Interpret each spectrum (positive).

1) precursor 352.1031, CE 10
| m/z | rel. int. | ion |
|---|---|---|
| 176.0707 | 81 | C10H10NO2+ |
| 352.1030 | 100 | C16H18NO8+ (precursor) |
Assignment: Composition C16H18NO8+; not identified further. This ion alone may not settle the call.

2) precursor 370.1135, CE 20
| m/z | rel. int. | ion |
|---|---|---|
| 192.0657 | 4 |  |
| 194.0814 | 100 | C10H12NO3+ |
| 238.0937 | 4 |  |
| 254.9913 | 6 |  |
| 370.1139 | 29 | C16H20NO9+ (precursor) |
Assignment: Composition C16H20NO9+; not identified further. Likely class: Organooxygen compounds.

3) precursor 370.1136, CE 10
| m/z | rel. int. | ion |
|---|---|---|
| 114.0663 | 1 |  |
| 115.0756 | 1 | C6H11O2+ |
| 116.0788 | 1 |  |
| 133.0860 | 1 | C6H13O3+ |
| 192.0655 | 1 | C10H10NO3+ |
| 194.0812 | 17 | C10H12NO3+ |
| 206.0811 | 1 |  |
| 238.0936 | 2 |  |
| 254.9909 | 1 |  |
| 257.1332 | 1 |  |
| 324.1081 | 1 |  |
| 328.0267 | 1 |  |
| 352.1029 | 1 | C16H18NO8+ (loss of H2O) |
| 370.1134 | 100 | C16H20NO9+ (precursor) |
Assignment: Composition C16H20NO9+; not identified further. Likely class: Organooxygen compounds.

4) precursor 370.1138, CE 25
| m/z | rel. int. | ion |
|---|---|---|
| 162.0552 | 7 | C9H8NO2+ |
| 194.0815 | 100 | C10H12NO3+ |
| 370.1139 | 9 | C16H20NO9+ (precursor) |
Assignment: Composition C16H20NO9+; not identified further. Likely class: Organooxygen compounds.

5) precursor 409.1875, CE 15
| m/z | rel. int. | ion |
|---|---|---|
| 84.0809 | 7 | C5H10N+ |
| 188.0708 | 42 | C11H10NO2+ |
| 205.0973 | 100 | C11H13N2O2+ |
| 233.1286 | 6 | C13H17N2O2+ |
Assignment: Composition C22H25N4O4+; not identified further.

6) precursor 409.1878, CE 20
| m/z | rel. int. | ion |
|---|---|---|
| 55.0088 | 3 |  |
| 84.0810 | 14 | C5H10N+ |
| 129.1022 | 3 |  |
| 166.0727 | 7 |  |
| 188.0709 | 100 | C11H10NO2+ |
| 205.0975 | 95 | C11H13N2O2+ |
| 216.1024 | 4 | C13H14NO2+ |
| 226.1191 | 8 | C10H16N3O3+ |
| 232.0082 | 6 |  |
| 233.0422 | 3 |  |
| 233.1284 | 9 | C13H17N2O2+ |
| 234.0074 | 3 |  |
| 244.1297 | 4 | C10H18N3O4+ |
| 276.0184 | 9 |  |
| 301.8849 | 3 |  |
| 304.0128 | 11 |  |
| 322.0243 | 7 |  |
| 364.0345 | 5 |  |
| 368.1120 | 3 |  |
| 381.1137 | 3 |  |
| 382.0447 | 8 |  |
Assignment: Composition C22H25N4O4+; not identified further.

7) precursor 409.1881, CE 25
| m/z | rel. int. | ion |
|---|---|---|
| 50.8968 | 4 |  |
| 64.0520 | 4 |  |
| 84.0810 | 33 | C5H10N+ |
| 114.0661 | 7 | C4H8N3O+ |
| 129.1024 | 7 | C6H13N2O+ |
| 132.0443 | 5 | C8H6NO+ |
| 146.0601 | 6 | C9H8NO+ |
| 166.0725 | 16 |  |
| 169.0500 | 4 |  |
| 179.2013 | 4 |  |
| 188.0710 | 100 | C11H10NO2+ |
| 200.2257 | 4 |  |
| 203.7801 | 4 |  |
| 205.0976 | 33 | C11H13N2O2+ |
| 216.1023 | 11 | C13H14NO2+ |
| 226.1185 | 5 | C10H16N3O3+ |
| 233.1288 | 11 | C13H17N2O2+ |
| 254.3040 | 4 |  |
| 276.0184 | 5 |  |
| 281.0216 | 6 |  |
| 317.1350 | 4 |  |
| 353.0558 | 5 |  |
| 363.1032 | 7 |  |
| 364.0882 | 5 |  |
| 381.1150 | 6 |  |
Assignment: Composition C22H25N4O4+; not identified further.
Ranked candidates for C11H12N2O2 [2M+H]+: Tryptophan, NC(Cc1c[nH]c2ccccc12)C(=O)O 0.30; not listed 0.70

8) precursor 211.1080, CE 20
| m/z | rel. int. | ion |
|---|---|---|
| 70.0653 | 8 | C4H8N+ |
| 85.0399 | 10 | C3H5N2O+ |
| 86.0603 | 4 | C4H8NO+ |
| 96.0811 | 4 | C6H10N+ |
| 113.0348 | 3 |  |
| 113.1076 | 11 | C6H13N2+ (loss of C4H2O3) |
| 134.0968 | 2 |  |
| 141.1025 | 66 | C7H13N2O+ (loss of C3H2O2) |
| 169.0974 | 5 | C8H13N2O2+ (loss of C2H2O) |
| 185.0489 | 2 |  |
| 211.1080 | 100 | C10H15N2O3+ (precursor) |
Assignment: Composition C10H15N2O3+; not identified further. Likely class: Carboxylic acids and derivatives.

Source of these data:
Species named by the depositors: Homo sapiens
Study: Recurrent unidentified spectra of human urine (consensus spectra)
